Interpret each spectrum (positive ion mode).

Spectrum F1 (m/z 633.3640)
strong (>30%): 70.0654 [C4H8N+] 169.1333 [C9H17N2O+] 197.1286 [C10H17N2O2+]
medium (5-30%): 72.0810 [C4H10N+] 86.0965 [C5H12N+] 120.0808 [C8H10N+] 136.0756 [C8H10NO+] 173.0923 [C7H13N2O3+] 193.0971 [C10H13N2O2+] 215.1387 [C10H19N2O3+] 243.1337 [C11H19N2O4+] 296.1959 [C15H26N3O3+] 318.1446 [C16H20N3O4+] 413.2763 [C20H37N4O5+]
Which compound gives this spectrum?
Likely formula C31H48N6O8 ([M+H]+, ion C31H49N6O8+). Class: Polypeptides. Estimated probability 0.92. RT = 187 s.
Chance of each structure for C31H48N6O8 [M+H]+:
- CC(C)C(NC(=O)C(NC(=O)C(NC(=O)C1CCCN1C(=O)C(Cc1ccc(O)cc1)NC(=O)CN)C(C)C)C(C)C)C(=O)O (in silico) 22%
- other 78%

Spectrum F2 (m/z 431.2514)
strong (>30%): 70.0654 [C4H8N+] 72.0810 [C4H10N+] 86.0965 [C5H12N+] 173.0920 [C7H13N2O3+] 201.0868 [C8H13N2O4+] 231.1705 [C11H23N2O3+]
medium (5-30%): 55.0548 [C4H7+] 74.0604 [C3H8NO+] 84.0444 [C4H6NO+] 84.0808 [C5H10N+] 102.0549 [C4H8NO2+] 129.1024 [C6H13N2O+] 132.1020 [C6H14NO2+] 155.0816 [C7H11N2O2+]
Which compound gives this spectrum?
Likely formula C19H34N4O7 ([M+H]+, ion C19H35N4O7+). Estimated probability 0.98. RT = 144 s

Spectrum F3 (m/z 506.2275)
strong (>30%): 56.0499 [C3H6N+] 86.0965 [C5H12N+] 104.0528 [C4H10NS+] 243.1335 [C11H19N2O4+] 246.0904
medium (5-30%): 70.0654 [C4H8N+] 102.0550 [C4H8NO2+] 120.0809 [C8H10N+] 132.1024 [C6H14NO2+] 187.1075 [C8H15N2O3+] 201.0695 229.0643 244.0928 [C9H14N3O5+] 375.1328 [C14H23N4O6S+]
Best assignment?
Likely formula C20H35N5O8S ([M+H]+, ion C20H36N5O8S+). Class: Polypeptides. Estimated probability 0.94. RT = 139 s.
Chance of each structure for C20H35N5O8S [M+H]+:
- CCC(C)C(NC(=O)C(CCC(=O)O)NC(=O)C(CC(N)=O)NC(=O)C(N)CCSC)C(=O)O (in silico) 9%
- CSCCC(N)C(=O)NC(CC(N)=O)C(=O)NC(CCC(=O)O)C(=O)NC(CC(C)C)C(=O)O (in silico) 6%
- other 85%

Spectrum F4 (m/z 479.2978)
strong (>30%): 70.0654 [C4H8N+] 86.0965 [C5H12N+] 110.0713 [C5H8N3+] 156.0768 [C6H10N3O2+] 235.1188 [C11H15N4O2+] 253.1293 [C11H17N4O3+]
medium (5-30%): 72.0814 [C4H10N+] 120.0810 [C8H10N+] 129.1027 [C6H13N2O+] 166.0617 [C7H8N3O2+] 199.1804 [C11H23N2O+] 479.3037
weak (<5%): 84.0811 116.0713
What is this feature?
Composition C23H39N6O5+; not identified further. Class: Polypeptides. Estimated probability 0.99. RT = 172 s

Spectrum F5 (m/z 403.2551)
strong (>30%): 86.0965 [C5H12N+]
medium (5-30%): 70.0653 [C4H8N+] 72.0810 [C4H10N+] 74.0602 [C3H8NO+] 132.1016 [C6H14NO2+] 142.1225 [C8H16NO+] 143.1178 [C7H15N2O+] 159.0763 [C6H11N2O3+] 173.1280 [C8H17N2O2+] 187.1436 [C9H19N2O2+] 189.1226 [C8H17N2O3+] 215.1389 [C10H19N2O3+] 219.1334 [C9H19N2O4+] 290.1701 [C12H24N3O5+]
Identity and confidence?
Likely formula C18H34N4O6 ([M+H]+, ion C18H35N4O6+). Class: Polypeptides. Estimated probability 0.96. RT = 154 s

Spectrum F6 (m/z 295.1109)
strong (>30%): 85.0105 [C4H5S+] 102.0370 [C4H8NS+] 120.0805 [C8H10N+] 166.0863 [C9H12NO2+] 192.1014 [C11H14NO2+]
medium (5-30%): 86.0966 [C5H12N+] 136.0754 [C8H10NO+] 146.0964 [C10H12N+] 206.0636 [C11H12NOS+] 249.1062 [C13H17N2OS+] 295.1125 [C14H19N2O3S+ precursor]
weak (<5%): 84.0446 [C4H6NO+] 111.9269 152.8500
What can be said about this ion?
Likely formula C14H18N2O3S ([M+H]+, ion C14H19N2O3S+). Class: Carboxylic acids and derivatives. Estimated probability 0.96. RT = 184 s

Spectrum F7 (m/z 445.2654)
strong (>30%): 86.0965 [C5H12N+] 173.0921 [C7H13N2O3+] 201.0867 [C8H13N2O4+]
medium (5-30%): 70.0655 [C4H8N+] 72.0810 [C4H10N+] 84.0446 [C4H6NO+] 102.0549 [C4H8NO2+] 129.1022 [C6H13N2O+] 132.1019 [C6H14NO2+] 155.0812 [C7H11N2O2+] 245.1857 [C12H25N2O3+] 311.2001 314.1702 [C14H24N3O5+]
weak (<5%): 84.0809 [C5H10N+]
What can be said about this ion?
Likely formula C20H36N4O7 ([M+H]+, ion C20H37N4O7+). Class: Polypeptides. Estimated probability 0.99. RT = 172 s

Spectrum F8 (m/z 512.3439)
strong (>30%): 70.0655 [C4H8N+] 86.0965 [C5H12N+] 215.1392 [C10H19N2O3+]
medium (5-30%): 120.0807 [C8H10N+] 185.1287 [C9H17N2O2+]
weak (<5%): 72.0810 77.9442 104.0532 129.1024 157.1341 [C8H17N2O+] 169.1329 216.1414 229.1559 325.7261
Which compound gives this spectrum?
Composition C25H46N5O6+; not identified further. Class: Polypeptides. Estimated probability 0.99. RT = 199 s

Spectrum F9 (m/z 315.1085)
strong (>30%): 159.0922 [C10H11N2+] 184.0872 [C11H10N3+] 258.0865 [C13H12N3O3+] 283.0826 [C14H11N4O3+] 315.1076 [C15H15N4O4+ precursor]
medium (5-30%): 70.0653 [C4H8N+] 86.0966 138.8908 141.8345 180.1652 214.9434 216.1146 259.0131
What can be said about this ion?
Likely formula C15H14N4O4 ([M+H]+, ion C15H15N4O4+). Class: Pteridines and derivatives. Estimated probability 0.93. RT = 189 s

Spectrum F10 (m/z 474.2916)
strong (>30%): 86.0965 [C5H12N+] 212.1032 [C9H14N3O3+]
medium (5-30%): 70.0654 [C4H8N+] 72.0810 [C4H10N+] 129.1022 [C6H13N2O+] 141.0660 [C6H9N2O2+] 143.1180 [C7H15N2O+] 157.1337 [C8H17N2O+] 159.0763 [C6H11N2O3+] 167.0814 [C8H11N2O2+] 185.1288 [C9H17N2O2+] 229.1545 [C11H21N2O3+] 230.1138 [C9H16N3O4+] 315.2023 [C14H27N4O4+]
Which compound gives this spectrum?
Likely formula C21H39N5O7 ([M+H]+, ion C21H40N5O7+). Estimated probability 0.92. RT = 167 s

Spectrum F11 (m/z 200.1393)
strong (>30%): 86.0964 [C5H12N+] 173.1284 [C8H17N2O2+]
medium (5-30%): 60.0448 [C2H6NO+] 69.0702 [C5H9+] 87.0553 [C3H7N2O+] 96.0808 [C6H10N+] 98.0235 [C4H4NO2+] 128.1069 [C7H14NO+] 138.0912 [C8H12NO+] 141.1020 [C7H13N2O+] 155.1177 [C8H15N2O+]
weak (<5%): 72.0810 [C4H10N+] 74.0966 183.1128
Annotation?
Composition C9H18N3O2+; not identified further. Class: Carboxylic acids and derivatives. Estimated probability 0.95. RT = 158 s

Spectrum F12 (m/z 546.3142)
strong (>30%): 72.0811 [C4H10N+] 86.0964 [C5H12N+] 159.1126 [C7H15N2O2+] 187.1077 [C8H15N2O3+] 201.1233 [C9H17N2O3+] 298.1408
medium (5-30%): 70.0656 [C4H8N+] 120.0809 [C8H10N+] 129.1024 [C6H13N2O+] 132.1022 [C6H14NO2+] 136.0751 [C8H10NO+] 229.1198 316.1507 [C13H22N3O6+] 397.2093
Identity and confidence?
Likely formula C24H43N5O9 ([M+H]+, ion C24H44N5O9+). Estimated probability 0.99. RT = 185 s

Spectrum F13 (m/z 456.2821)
strong (>30%): 70.0654 [C4H8N+] 86.0964 [C5H12N+] 229.1539 [C11H21N2O3+]
medium (5-30%): 56.0500 [C3H6N+] 72.0811 [C4H10N+] 84.0810 [C5H10N+] 120.0807 [C8H10N+] 129.1024 [C6H13N2O+] 155.0819 [C7H11N2O2+] 197.1285 [C10H17N2O2+] 200.1375 212.1032 [C9H14N3O3+] 411.7790
weak (<5%): 63.0896
Which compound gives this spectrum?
Likely formula C21H37N5O6 ([M+H]+, ion C21H38N5O6+). Class: Polypeptides. Estimated probability 0.95. RT = 175 s

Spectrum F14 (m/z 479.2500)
strong (>30%): 72.0810 [C4H10N+] 86.0965 [C5H12N+]
medium (5-30%): 70.0654 [C4H8N+] 84.0805 [C5H10N+] 120.0807 [C8H10N+] 129.1022 [C6H13N2O+] 156.0770 [C6H10N3O2+] 157.1334 [C8H17N2O+] 173.0931 201.0871 [C8H13N2O4+]
weak (<5%): 166.0866 [C9H12NO2+] 185.1285 [C9H17N2O2+] 187.1078 [C8H15N2O3+] 442.8897
What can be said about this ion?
Likely formula C23H34N4O7 ([M+H]+, ion C23H35N4O7+). Estimated probability 0.96. RT = 179 s

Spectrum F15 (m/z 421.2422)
strong (>30%): 322.1735 [C14H25N3NaO4+] 421.2415 [C19H34N4NaO5+ precursor]
medium (5-30%): 70.0655 [C4H8N+] 72.0809 [C4H10N+] 84.0808 [C5H10N+] 86.0964 [C5H12N+] 129.1024 [C6H13N2O+] 138.0522 [C5H9NNaO2+] 225.1207 [C9H18N2NaO3+] 308.1566
weak (<5%): 110.0713 [C5H8N3+] 136.0750 [C8H10NO+] 195.0869 [C8H11N4O2+] 211.1057 [C8H16N2NaO3+]
Identity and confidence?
Likely formula C19H34N4O5 ([M+Na]+, ion C19H34N4NaO5+). Class: Polypeptides. Estimated probability 0.92. RT = 154 s.
Chance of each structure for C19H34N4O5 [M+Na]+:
- CCC(C)C(N)C(=O)NC(C)C(=O)N1CCCC1C(=O)NC(C(=O)O)C(C)C (in silico) 9%
- CC(C)CC(N)C(=O)NC(C)C(=O)N1CCCC1C(=O)NC(C(=O)O)C(C)C (in silico) 5%
- other 86%

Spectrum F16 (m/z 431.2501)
strong (>30%): 86.0965 [C5H12N+]
medium (5-30%): 70.0655 [C4H8N+] 72.0811 [C4H10N+] 84.0809 [C5H10N+] 129.1023 [C6H13N2O+] 185.1650 [C10H21N2O+]
weak (<5%): 120.0807 132.1017 141.0661 143.1184 159.0764 187.0711 213.1609 219.1340
Which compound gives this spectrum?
Likely formula C19H34N4O7 ([M+H]+, ion C19H35N4O7+). Estimated probability 0.91. RT = 172 s

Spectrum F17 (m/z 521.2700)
strong (>30%): 70.0653 [C4H8N+] 86.0964 [C5H12N+] 120.0806 [C8H10N+] 133.0604 [C4H9N2O3+] 143.1181 [C7H15N2O+] 191.1176 [C11H15N2O+] 276.1349 [C14H18N3O3+]
medium (5-30%): 72.0810 [C4H10N+] 84.0806 [C5H10N+] 129.1021 [C6H13N2O+] 136.0759 [C8H10NO+] 219.1135 [C12H15N2O2+] 229.1546 [C11H21N2O3+] 361.2242 [C19H29N4O3+]
What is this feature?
Likely formula C24H36N6O7 ([M+H]+, ion C24H37N6O7+). Class: Polypeptides. Estimated probability 0.99. RT = 166 s.
Chance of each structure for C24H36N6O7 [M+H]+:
- CCC(C)C(NC(=O)CNC(=O)C(Cc1ccccc1)NC(=O)C(C)N)C(=O)NC(CC(N)=O)C(=O)O 45%
- other 55%

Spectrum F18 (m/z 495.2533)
strong (>30%): 70.0654 [C4H8N+] 72.0811 [C4H10N+] 86.0965 [C5H12N+] 136.0755 [C8H10NO+] 269.0852 [C8H14N4NaO5+] 382.1712 495.2516 [C20H36N6NaO7+ precursor]
medium (5-30%): 84.0809 [C5H10N+] 102.0549 [C4H8NO2+] 120.0807 [C8H10N+] 129.1024 [C6H13N2O+] 251.0749 [C8H12N4NaO4+] 252.0594 [C8H11N3NaO5+] 336.1620
Best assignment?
Likely formula C20H36N6O7 ([M+Na]+, ion C20H36N6NaO7+). Class: Polypeptides. This ion alone may not settle the call. Estimated probability 0.93. RT = 157 s

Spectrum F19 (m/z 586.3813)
strong (>30%): 72.0810 [C4H10N+] 86.0966 [C5H12N+] 227.1753 [C12H23N2O2+] 229.1185 [C10H17N2O4+]
medium (5-30%): 70.0654 [C4H8N+] 101.0152 136.0748 [C8H10NO+] 157.1335 [C8H17N2O+] 185.1284 [C9H17N2O2+] 185.1651 [C10H21N2O+] 199.1805 [C11H23N2O+] 201.1243 243.1353 306.0562
Best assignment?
Composition C28H52N5O8+; not identified further. Estimated probability 0.95. RT = 214 s

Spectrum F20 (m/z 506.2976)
strong (>30%): 72.0810 [C4H10N+] 86.0965 [C5H12N+] 101.0709 [C4H9N2O+] 166.0864 [C9H12NO2+] 185.1647 [C10H21N2O+] 276.1337 [C14H18N3O3+] 277.1165 [C12H15N5O3+•]
medium (5-30%): 70.0654 [C4H8N+] 84.0445 [C4H6NO+] 120.0807 [C8H10N+] 213.1603 [C11H21N2O2+] 231.1121 [C13H15N2O2+] 294.1438 [C14H20N3O4+] 341.2180 [C16H29N4O4+]
Which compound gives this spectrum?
Likely formula C25H39N5O6 ([M+H]+, ion C25H40N5O6+). Class: Polypeptides. Estimated probability 0.99. RT = 177 s.
Chance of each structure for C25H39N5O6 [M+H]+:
- CCC(C)C(N)C(=O)NC(C(=O)NC(CCC(N)=O)C(=O)NC(Cc1ccccc1)C(=O)O)C(C)C (in silico) 20%
- other 80%

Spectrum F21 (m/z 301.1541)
strong (>30%): 70.0654 [C4H8N+] 86.0965 [C5H12N+] 144.0805 [C10H10N+] 170.0602 [C11H8NO+]
medium (5-30%): 55.0546 [C4H7+] 74.0239 [C2H4NO2+] 120.0804 [C8H10N+] 130.0649 [C9H8N+] 130.0856 [C6H12NO2+] 173.1281 255.1115 301.1543 [C17H21N2O3+ precursor]
What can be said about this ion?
Composition C17H21N2O3+; not identified further. Estimated probability 0.99. RT = 183 s

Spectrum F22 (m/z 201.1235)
strong (>30%): 72.0810 [C4H10N+] 86.0965 [C5H12N+] 128.1069
medium (5-30%): 55.0548 [C4H7+] 60.0448 74.0603 [C3H8NO+] 84.0808 [C5H10N+] 102.0551 [C4H8NO2+] 138.0913 156.1019 173.1285
weak (<5%): 87.0552 141.1021 155.1180 [C8H15N2O+]
What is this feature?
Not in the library, but it fragments like ValylIsoleucine (CCC(C)C(NC(=O)C(N)C(C)C)C(=O)O) offset by -30.0470 = -C2H6. So [M+H]+ of C9H16N2O3. Treat the relationship as a lead only. RT = 144 s

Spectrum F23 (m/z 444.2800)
strong (>30%): 72.0810 [C4H10N+] 86.0964 [C5H12N+] 186.1235 [C8H16N3O2+] 214.1187 [C9H16N3O3+]
medium (5-30%): 70.0653 [C4H8N+] 84.0443 [C4H6NO+] 84.0808 [C5H10N+] 127.0869 [C6H11N2O+] 141.1016 [C7H13N2O+] 169.0966 [C8H13N2O2+] 201.0862 [C8H13N2O4+] 231.1702 [C11H23N2O3+] 245.1856 [C12H25N2O3+] 313.1873 [C14H25N4O4+]
Best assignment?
Likely formula C20H37N5O6 ([M+H]+, ion C20H38N5O6+). Estimated probability 0.98. RT = 165 s

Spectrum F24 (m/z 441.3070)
strong (>30%): 70.0654 [C4H8N+] 86.0965 [C5H12N+] 229.1544 [C11H21N2O3+]
medium (5-30%): 72.0811 [C4H10N+] 84.0808 [C5H10N+] 120.0807 [C8H10N+] 185.1652 [C10H21N2O+]
weak (<5%): 97.0758 [C5H9N2+] 114.1024 166.0864 183.1488 [C10H19N2O+] 249.1238 266.8984 288.0403
What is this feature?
Likely formula C22H40N4O5 ([M+H]+, ion C22H41N4O5+). Estimated probability 0.98. RT = 185 s

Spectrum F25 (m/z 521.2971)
strong (>30%): 86.0965 [C5H12N+] 199.1805 [C11H23N2O+] 277.1185 [C14H17N2O4+]
medium (5-30%): 120.0806 [C8H10N+] 166.0863 [C9H12NO2+] 215.1394 [C10H19N2O3+] 227.1757 [C12H23N2O2+] 231.1113
weak (<5%): 70.0654 72.0810 84.0443 87.1001 102.0546 243.1343 [C11H19N2O4+]
Identity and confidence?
Composition C26H41N4O7+; not identified further. Estimated probability 1.00. RT = 205 s

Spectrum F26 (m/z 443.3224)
strong (>30%): 72.0810 [C4H10N+] 86.0965 [C5H12N+] 185.1643 [C10H21N2O+] 213.1601 [C11H21N2O2+]
medium (5-30%): 70.0654 [C4H8N+] 120.0805 [C8H10N+] 171.1492 [C9H19N2O+] 199.1441 [C10H19N2O2+] 231.1710 [C11H23N2O3+]
weak (<5%): 110.0703 117.0113 136.0752 [C8H10NO+] 345.1833 412.2649
What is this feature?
Likely formula C22H42N4O5 ([M+H]+, ion C22H43N4O5+). Class: Polypeptides. Estimated probability 0.97. RT = 193 s

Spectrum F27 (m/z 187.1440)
strong (>30%): 70.0654 [C4H8N+] 74.0603 [C3H8NO+] 86.0965 [C5H12N+] 101.0709 [C4H9N2O+] 142.1225 [C8H16NO+]
medium (5-30%): 56.0499 [C3H6N+] 58.0656 [C3H8N+] 69.0702 [C5H9+] 72.0809 [C4H10N+] 84.0445 [C4H6NO+] 88.0216 146.0601 159.1132 [C7H15N2O2+] 187.1432 [C9H19N2O2+ precursor]
What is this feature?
Composition C9H19N2O2+; not identified further. Estimated probability 0.99. RT = 173 s

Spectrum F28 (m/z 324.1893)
strong (>30%): 211.1052 [C8H16N2NaO3+] 324.1891 [C14H27N3NaO4+ precursor]
medium (5-30%): 86.0965 [C5H12N+] 154.0838 [C6H13NNaO2+]
weak (<5%): 70.0653 72.0810 84.0808 98.0212 120.0806 129.1017 193.0943 212.1084 239.0947 306.1779
What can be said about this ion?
Likely formula C14H27N3O4 ([M+Na]+, ion C14H27N3NaO4+). Estimated probability 0.97. RT = 162 s

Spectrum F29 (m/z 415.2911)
strong (>30%): 72.0810 [C4H10N+] 86.0965 [C5H12N+] 157.1336 [C8H17N2O+]
medium (5-30%): 70.0654 [C4H8N+] 132.1020 [C6H14NO2+] 143.1174 [C7H15N2O+] 155.0431 185.1283 [C9H17N2O2+] 185.1652 [C10H21N2O+] 203.1392 [C9H19N2O3+] 231.1703 [C11H23N2O3+] 268.1263
weak (<5%): 84.0807 [C5H10N+] 120.0807 [C8H10N+]
What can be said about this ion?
Likely formula C20H38N4O5 ([M+H]+, ion C20H39N4O5+). Class: Polypeptides. Estimated probability 0.97. RT = 182 s.
Chance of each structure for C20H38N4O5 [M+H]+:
- CCC(C)C(NC(=O)C(NC(=O)C(NC(=O)C(C)N)C(C)CC)C(C)C)C(=O)O (in silico) 7%
- CCC(C)C(NC(=O)C(C)N)C(=O)NC(C(=O)NC(CC(C)C)C(=O)O)C(C)C (in silico) 3%
- other 90%

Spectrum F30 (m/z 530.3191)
strong (>30%): 72.0810 [C4H10N+] 86.0965 [C5H12N+] 201.1230 [C9H17N2O3+] 229.1180 [C10H17N2O4+]
medium (5-30%): 70.0653 [C4H8N+] 120.0805 [C8H10N+] 132.1021 [C6H14NO2+] 143.1181 [C7H15N2O+] 157.1334 [C8H17N2O+] 171.1128 [C8H15N2O2+] 183.1129 [C9H15N2O2+] 185.1644 [C10H21N2O+] 215.1390 [C10H19N2O3+] 310.1746
Which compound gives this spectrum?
Likely formula C24H43N5O8 ([M+H]+, ion C24H44N5O8+). Class: Carboxylic acids and derivatives. Estimated probability 0.95. RT = 174 s

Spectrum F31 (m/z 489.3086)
strong (>30%): 70.0655 [C4H8N+] 86.0965 [C5H12N+] 120.0808 [C8H10N+] 229.1536 [C11H21N2O3+]
medium (5-30%): 72.0814 [C4H10N+] 79.0551 [C6H7+] 104.0532 116.0709 [C5H10NO2+] 126.1074 199.1800 [C11H23N2O+] 233.1648 [C14H21N2O+] 261.1597 [C15H21N2O2+] 263.1389 [C14H19N2O3+] 449.0016
What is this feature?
Likely formula C26H40N4O5 ([M+H]+, ion C26H41N4O5+). Class: Polypeptides. Estimated probability 0.96. RT = 214 s.
Chance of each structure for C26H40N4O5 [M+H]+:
- CCC(C)C(N)C(=O)NC(Cc1ccccc1)C(=O)NC(C(=O)N1CCCC1C(=O)O)C(C)CC (in silico) 9%
- CCC(C)C(N)C(=O)NC(Cc1ccccc1)C(=O)NC(CC(C)C)C(=O)N1CCCC1C(=O)O (in silico) 3%
- CCC(C)C(NC(=O)C(Cc1ccccc1)NC(=O)C(N)CC(C)C)C(=O)N1CCCC1C(=O)O (in silico) 3%
- other 85%

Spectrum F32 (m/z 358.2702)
strong (>30%): 86.0964 [C5H12N+] 199.1441 [C10H19N2O2+] 199.1806 [C11H23N2O+]
medium (5-30%): 70.0654 [C4H8N+] 112.1120 [C7H14N+] 227.1752 [C12H23N2O2+]
weak (<5%): 72.0810 95.0932 116.1197 120.0809 170.8614 227.1390 [C11H19N2O3+] 346.9223
What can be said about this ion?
Likely formula C18H35N3O4 ([M+H]+, ion C18H36N3O4+). Estimated probability 0.99. RT = 185 s.
Chance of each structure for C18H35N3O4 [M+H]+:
- Leu-leu-leu, CC(C)CC(N)C(=O)NC(CC(C)C)C(=O)NC(CC(C)C)C(=O)O 13%
- other 87%

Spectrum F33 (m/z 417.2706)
strong (>30%): 72.0810 [C4H10N+] 86.0965 [C5H12N+]
medium (5-30%): 70.0654 [C4H8N+] 84.0807 [C5H10N+] 159.1125 [C7H15N2O2+] 173.0918 [C7H13N2O3+] 229.1547 [C11H21N2O3+] 231.1705 [C11H23N2O3+] 245.1860 [C12H25N2O3+]
weak (<5%): 84.0444 [C4H6NO+] 120.0808 [C8H10N+] 129.1019 [C6H13N2O+] 145.0972 [C6H13N2O2+] 268.1645 [C13H22N3O3+]
Which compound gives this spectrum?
Likely formula C19H36N4O6 ([M+H]+, ion C19H37N4O6+). Class: Polypeptides. Estimated probability 0.96. RT = 166 s.
Chance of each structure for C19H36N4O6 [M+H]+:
- CCC(C)C(NC(=O)C(CC(C)C)NC(=O)C(NC(=O)C(C)N)C(C)O)C(=O)O (in silico) 7%
- CCC(C)C(NC(=O)C(NC(=O)C(C)N)C(C)O)C(=O)NC(CC(C)C)C(=O)O (in silico) 4%
- CCC(C)C(NC(=O)C(NC(=O)C(NC(=O)C(C)N)C(C)O)C(C)CC)C(=O)O (in silico) 3%
- other 86%

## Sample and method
Source: Rattus norvegicus
MS platform: Q Exactive
Extract: 50% MeOH
Material: cecum
Setting: site NY
Method: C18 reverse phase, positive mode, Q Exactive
Data set: CMI - SEED - Cecum Metabolomics
